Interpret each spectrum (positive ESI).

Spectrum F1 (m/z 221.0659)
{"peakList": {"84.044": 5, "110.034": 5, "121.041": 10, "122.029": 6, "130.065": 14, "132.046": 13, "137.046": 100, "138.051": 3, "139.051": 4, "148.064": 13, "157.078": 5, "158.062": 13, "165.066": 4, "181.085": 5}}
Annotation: Likely formula C7H10N4O3 ([M+Na]+, ion C7H10N4NaO3+). Another ion of the same compound would help confirm this. RT 0.3 min.
Assigned peaks: 84.044 C4H6NO+; 121.041 C6H5N2O+; 137.046 C5H5N4O+

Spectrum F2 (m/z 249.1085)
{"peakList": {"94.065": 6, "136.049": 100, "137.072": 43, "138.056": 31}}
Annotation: The ion is C8H14N6NaO2+. Another ion of the same compound would help confirm this. RT 0.3 min.
Assigned peaks: 136.049 C4H7N3NaO+

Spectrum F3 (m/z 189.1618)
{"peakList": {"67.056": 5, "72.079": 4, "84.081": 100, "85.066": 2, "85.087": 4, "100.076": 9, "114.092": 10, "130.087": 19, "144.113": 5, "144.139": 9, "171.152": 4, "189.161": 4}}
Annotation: The ion is C9H21N2O2+. Likely class: Carboxylic acids and derivatives. RT 0.2 min.
Assigned peaks: 84.081 C5H10N+; 100.076 C5H10NO+; 114.092 C6H12NO+; 130.087 C6H12NO2+; 144.139 C8H18NO+; 189.161 precursor

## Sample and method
Species: Homo sapiens
Mass spectrometer: maXis
Study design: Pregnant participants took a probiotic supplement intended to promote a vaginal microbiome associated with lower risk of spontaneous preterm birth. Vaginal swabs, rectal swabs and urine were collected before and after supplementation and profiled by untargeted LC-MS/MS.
Run details: treatment: after probiotic supplement; clinical group: pregnant; material: urine; method: C18 RP-UHPLC, positive, Bruker maXis Impact
Project: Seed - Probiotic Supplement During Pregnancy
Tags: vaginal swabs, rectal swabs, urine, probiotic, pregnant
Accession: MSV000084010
